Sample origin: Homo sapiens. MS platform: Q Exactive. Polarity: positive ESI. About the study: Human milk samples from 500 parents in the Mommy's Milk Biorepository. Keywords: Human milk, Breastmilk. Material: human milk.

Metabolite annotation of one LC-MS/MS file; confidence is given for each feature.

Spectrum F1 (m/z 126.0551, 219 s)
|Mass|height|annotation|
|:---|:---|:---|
|56.9653|26||
|80.0497|75|C5H6N+ (loss of CH2O2)|
|81.0337|49|C5H5O+ (loss of CH3NO)|
|84.9599|451||
|102.9703|60||
|107.0605|32||
|108.0445|569|C6H6NO+ (loss of H2O)|
|109.0285|32|C6H5O2+ (loss of NH3)|
|109.0478|42||
|120.9809|16||
|126.0550|1000|precursor|
ID: Likely formula C6H7NO2 ([M+H]+, ion C6H8NO2+).
Chance of each structure for C6H7NO2 [M+H]+: 4-aminobenzene-1,3-diol, Nc1ccc(O)cc1O (11%) | 4-Aminocatechol, Nc1ccc(O)c(O)c1 (11%) | 3-aminobenzene-1,2-diol, Nc1cccc(O)c1O (7%) | 2-aminobenzene-1,3-diol, Nc1c(O)cccc1O (5%) | aminohydroquinone, Nc1cc(O)ccc1O (4%) | not listed (62%)

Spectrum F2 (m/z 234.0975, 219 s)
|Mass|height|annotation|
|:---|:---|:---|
|73.0288|1000|C3H5O2+|
|80.9480|74||
|81.0337|206|C5H5O+|
|83.0493|71|C5H7O+|
|101.0599|78|C5H9O2+|
|107.9671|67||
|111.0442|206|C6H7O2+|
|125.0968|62|C8H13O+|
|126.0551|77|C6H8NO2+|
|129.0547|89|C6H9O3+|
|138.0549|121|C7H8NO2+ (loss of C2H8O4)|
|145.9302|61||
|148.0754|60||
|148.9821|56||
|155.0705|191|C8H11O3+ (loss of CH5NO3)|
|173.0810|323|C8H13O4+ (loss of CH3NO2)|
|174.0842|64||
|176.0711|73||
|188.0916|492|C8H14NO4+ (loss of CH2O2)|
|210.9511|81||
|215.0817|81||
|216.0659|131||
|217.0974|158||
|217.1075|540||
|234.0975|201|precursor|
ID: Ion formula C9H16NO6+; adduct and structure open.
Chance of each structure for C9H15NO6 [M+H]+: 2-[bis(2-formyloxyethyl)amino]ethyl formate, O=COCCN(CCOC=O)CCOC=O (17%) | 2-[(1-carboxy-2-methylpropyl)amino]butanedioic acid, CC(C)C(NC(CC(=O)O)C(=O)O)C(=O)O (4%) | 2-[[(1S)-1-carboxyethyl]amino]hexanedioic acid, CC(NC(CCCC(=O)O)C(=O)O)C(=O)O (3%) | not listed (76%)

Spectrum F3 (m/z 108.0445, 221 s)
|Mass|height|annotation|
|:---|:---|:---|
|53.0392|264|C4H5+ (loss of C2HNO)|
|55.0184|55|C3H3O+ (loss of C3H3N)|
|56.9920|20||
|59.0360|17||
|67.0547|66||
|68.0135|79|C3H2NO+ (loss of C3H4)|
|68.0499|26||
|68.9825|21||
|80.0498|715|C5H6N+ (loss of CO)|
|81.0338|372|C5H5O+ (loss of HCN)|
|82.0654|124||
|86.9929|48||
|87.0042|28||
|91.8907|22||
|96.0445|57||
|100.0246|33||
|105.0035|63||
|108.0445|1000|precursor|
ID: Ion formula C6H6NO+; adduct and structure open.
Chance of each structure: 3-amino-4-hydroxycyclohexa-2,5-dien-1-one, NC1=CC(=O)C=CC1O as [M+H-H2O]+ (9%) | Pyridine-3-carbaldehyde, O=Cc1cccnc1 as [M+H]+ (5%) | not listed (86%)

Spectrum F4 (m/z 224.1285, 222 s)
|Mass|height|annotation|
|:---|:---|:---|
|58.0656|121|C3H8N+|
|60.0813|62|C3H10N+|
|79.0544|121|C6H7+|
|81.0337|35|C5H5O+|
|91.0542|42|C7H7+|
|93.0700|315|C7H9+|
|95.0855|47|C7H11+|
|97.0653|37|C6H9O+|
|100.1123|35|C6H14N+|
|107.0856|46|C8H11+|
|113.9638|55||
|118.9880|33||
|119.0855|39|C9H11+|
|121.0649|228|C8H9O+|
|123.0808|34|C8H11O+|
|123.1172|35|C9H15+|
|137.9644|43||
|141.9588|34||
|149.1327|46|C11H17+ (loss of CHNO3)|
|152.0467|48|C8H8O3+•|
|155.9749|75||
|165.0548|342|C9H9O3+ (loss of C3H9N)|
|166.0587|59||
|177.9566|50||
|180.1741|35||
|200.9728|61||
|206.0811|38||
|224.1284|1000|precursor|
ID: Ion formula C12H18NO3+; adduct and structure open.

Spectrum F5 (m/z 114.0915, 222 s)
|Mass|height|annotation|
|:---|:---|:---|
|55.0548|66|C4H7+ (loss of C2H5NO)|
|56.0499|14||
|57.0340|13||
|58.0657|64|C3H8N+ (loss of C3H4O)|
|60.0448|14||
|68.0498|24||
|69.0340|17||
|69.0703|43|C5H9+ (loss of CH3NO)|
|70.0655|264|C4H8N+ (loss of C2H4O)|
|71.0294|52||
|71.0688|26||
|72.0811|622|C4H10N+ (loss of C2H2O)|
|72.9375|40||
|74.0968|65||
|79.0545|35|C6H7+ (loss of H2O + NH3)|
|81.0575|18||
|85.0762|26||
|86.0602|82|C4H8NO+ (loss of C2H4)|
|86.0841|14||
|88.0712|13||
|91.8921|17||
|96.0445|21||
|96.0809|312|C6H10N+ (loss of H2O)|
|97.0287|21||
|97.0649|41|C6H9O+ (loss of NH3)|
|97.0843|32||
|98.0965|35||
|114.0915|1000|precursor|
ID: Likely formula C6H11NO ([M+H]+, ion C6H12NO+).
Chance of each structure for C6H11NO [M+H]+: 3-iminohexan-2-one, CCCC(=N)C(C)=O (8%) | 2-Acetylpyrrolidine, CC(=O)C1CCCN1 (5%) | 5-iminohexan-2-one, CC(=N)CCC(C)=O (3%) | not listed (84%)

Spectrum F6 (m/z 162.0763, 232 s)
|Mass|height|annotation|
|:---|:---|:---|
|56.0500|26||
|57.0703|51|C4H9+|
|60.0449|67|C2H6NO+|
|61.0289|64|C2H5O2+|
|69.0338|71|C4H5O+ (loss of C2H7NO3)|
|69.9537|30||
|70.0655|107|C4H8N+ (loss of C2H4O4)|
|71.0495|36||
|72.0447|115|C3H6NO+ (loss of C3H6O3)|
|73.0287|338|C3H5O2+ (loss of C3H7NO2)|
|74.0603|132|C3H8NO+ (loss of C3H4O3)|
|84.9599|53||
|85.0286|116|C4H5O2+ (loss of C2H7NO2)|
|86.0240|44|C3H4NO2+ (loss of C3H8O2)|
|88.0758|83|C4H10NO+ (loss of C2H2O3)|
|89.0598|35||
|91.0388|27||
|96.0443|70|C5H6NO+ (loss of CH6O3)|
|97.0284|49|C5H5O2+ (loss of CH7NO2)|
|99.0441|30||
|105.0337|37||
|116.0707|1000|C5H10NO2+ (loss of CH2O2)|
|117.0548|61|C5H9O3+ (loss of CH3NO)|
|117.0742|54||
|126.0549|46|C6H8NO2+ (loss of 2 H2O)|
|134.0811|157|C5H12NO3+ (loss of CO)|
|144.0657|199|C6H10NO3+ (loss of H2O)|
|162.0763|98|precursor|
ID: Ion formula C6H12NO4+; adduct and structure open.

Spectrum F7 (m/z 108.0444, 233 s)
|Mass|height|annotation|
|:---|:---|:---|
|53.0392|285|C4H5+ (loss of C2HNO)|
|55.0184|71|C3H3O+ (loss of C3H3N)|
|67.0546|45||
|68.0134|69|C3H2NO+ (loss of C3H4)|
|68.0499|30||
|79.0545|21||
|80.0497|896|C5H6N+ (loss of CO)|
|81.0315|44||
|81.0337|347|C5H5O+ (loss of HCN)|
|81.0702|25||
|81.9398|23||
|82.0654|118||
|96.0444|71||
|100.0242|35||
|105.0033|62||
|108.0444|1000|precursor|
ID: Ion formula C6H6NO+; adduct and structure open.
Chance of each structure: 3-amino-4-hydroxycyclohexa-2,5-dien-1-one, NC1=CC(=O)C=CC1O as [M+H-H2O]+ (18%) | Pyridine-3-carbaldehyde, O=Cc1cccnc1 as [M+H]+ (5%) | not listed (77%)

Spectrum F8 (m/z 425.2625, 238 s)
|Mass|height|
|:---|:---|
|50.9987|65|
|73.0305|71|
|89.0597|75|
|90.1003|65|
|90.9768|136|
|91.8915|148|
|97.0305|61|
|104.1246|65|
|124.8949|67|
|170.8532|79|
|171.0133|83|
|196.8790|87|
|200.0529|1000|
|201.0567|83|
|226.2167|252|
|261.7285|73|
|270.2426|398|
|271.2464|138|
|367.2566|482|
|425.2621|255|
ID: No annotation.

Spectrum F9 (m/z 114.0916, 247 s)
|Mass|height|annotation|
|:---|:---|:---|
|55.0548|89|C4H7+ (loss of C2H5NO)|
|56.0500|18||
|57.0340|27|C3H5O+ (loss of C3H7N)|
|58.0656|80|C3H8N+ (loss of C3H4O)|
|68.0498|23||
|69.0339|30|C4H5O+ (loss of C2H7N)|
|69.0451|18||
|69.0704|39|C5H9+ (loss of CH3NO)|
|70.0655|291|C4H8N+ (loss of C2H4O)|
|71.0294|130||
|72.0448|19||
|72.0811|597|C4H10N+ (loss of C2H2O)|
|72.9374|127||
|73.0400|21||
|74.0967|83||
|79.0544|48|C6H7+ (loss of H2O + NH3)|
|84.0808|18||
|85.0761|32||
|86.0602|75|C4H8NO+ (loss of C2H4)|
|86.0837|17||
|90.9477|25||
|96.0445|24||
|96.0809|350|C6H10N+ (loss of H2O)|
|97.0285|18||
|97.0649|28|C6H9O+ (loss of NH3)|
|97.0841|28||
|98.0965|22||
|114.0914|1000|precursor|
ID: Ion formula C6H12NO+; adduct and structure open.

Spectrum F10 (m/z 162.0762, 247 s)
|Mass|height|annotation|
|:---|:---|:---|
|57.0704|52|C4H9+|
|60.0448|67|C2H6NO+|
|61.0288|44|C2H5O2+|
|69.0338|28||
|70.0654|96|C4H8N+ (loss of C2H4O4)|
|72.0447|57|C3H6NO+ (loss of C3H6O3)|
|73.0287|466|C3H5O2+ (loss of C3H7NO2)|
|74.0603|71|C3H8NO+ (loss of C3H4O3)|
|81.0338|34||
|81.9329|25||
|84.9599|60||
|85.0285|134|C4H5O2+ (loss of C2H7NO2)|
|88.0758|52|C4H10NO+ (loss of C2H2O3)|
|89.0599|48|C4H9O2+ (loss of C2H3NO2)|
|91.8918|31||
|96.0443|56|C5H6NO+ (loss of CH6O3)|
|97.0285|40|C5H5O2+ (loss of CH7NO2)|
|98.0601|54|C5H8NO+ (loss of CH2O2 + H2O)|
|99.0441|30||
|105.0336|30||
|116.0707|1000|C5H10NO2+ (loss of CH2O2)|
|117.0547|58|C5H9O3+ (loss of CH3NO)|
|117.0741|60||
|121.8380|26||
|132.0443|40||
|134.0813|181|C5H12NO3+ (loss of CO)|
|144.0655|183|C6H10NO3+ (loss of H2O)|
|162.0761|160|precursor|
ID: Ion formula C6H12NO4+; adduct and structure open.

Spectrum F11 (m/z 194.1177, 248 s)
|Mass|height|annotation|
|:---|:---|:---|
|58.0657|151|C3H8N+|
|59.0496|39|C3H7O+|
|73.0288|32|C3H5O2+|
|80.9483|28||
|81.0337|45|C5H5O+|
|83.9299|35||
|89.0598|167||
|91.8911|120||
|105.0881|28||
|107.0856|35|C8H11+ (loss of C3H5NO2)|
|108.0444|28|C6H6NO+ (loss of C5H10O)|
|121.8409|27||
|125.9644|45||
|126.9718|36||
|130.0171|31||
|131.9511|42||
|133.0862|74||
|135.0441|498|C8H7O2+ (loss of C3H9N)|
|135.1167|69|C10H15+ (loss of CHNO2)|
|136.0477|66||
|137.0956|29|C9H13O+ (loss of C2H3NO)|
|149.0599|35|C9H9O2+ (loss of C2H7N)|
|150.0913|32|C9H12NO+ (loss of C2H4O)|
|168.0807|31||
|172.9777|55||
|177.1024|49||
|179.0730|204||
|194.1177|1000|precursor|
ID: Ion formula C11H16NO2+; adduct and structure open.
Chance of each structure: (3-carboxyphenyl)methyl-trimethylazanium, C[N+](C)(C)Cc1cccc(C(=O)O)c1 as [M]+ (22%) | (4-carboxyphenyl)methyl-trimethylazanium, C[N+](C)(C)Cc1ccc(C(=O)O)cc1 as [M]+ (17%) | 1,3-Benzodioxolylbutanamine, CCC(N)Cc1ccc2c(c1)OCO2 as [M+H]+ (11%) | C[N+](C)(C)CC(=O)c1ccc(O)cc1 as [M]+ (in silico) (3%) | not listed (47%)

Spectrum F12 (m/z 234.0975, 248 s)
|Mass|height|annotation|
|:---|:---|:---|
|50.9166|36||
|54.9437|46||
|59.0497|45|C3H7O+|
|73.0288|1000|C3H5O2+|
|75.0440|43|C3H7O2+|
|81.0337|112|C5H5O+|
|95.0127|38||
|98.9189|52||
|101.0598|54|C5H9O2+|
|108.0446|52|C6H6NO+|
|111.0441|142|C6H7O2+|
|125.9626|42||
|149.0599|46||
|155.0705|101|C8H11O3+ (loss of CH5NO3)|
|166.1315|46||
|173.0808|144|C8H13O4+ (loss of CH3NO2)|
|175.0860|82||
|188.0706|47||
|188.0921|355|C8H14NO4+ (loss of CH2O2)|
|215.0816|73||
|217.0974|105||
|217.1072|234||
|234.0972|108|precursor|
ID: Ion formula C9H16NO6+; adduct and structure open.
Chance of each structure for C9H15NO6 [M+H]+: 2-[bis(2-formyloxyethyl)amino]ethyl formate, O=COCCN(CCOC=O)CCOC=O (17%) | 2-[(1-carboxy-2-methylpropyl)amino]butanedioic acid, CC(C)C(NC(CC(=O)O)C(=O)O)C(=O)O (4%) | 2-[[(1S)-1-carboxyethyl]amino]hexanedioic acid, CC(NC(CCCC(=O)O)C(=O)O)C(=O)O (3%) | not listed (76%)
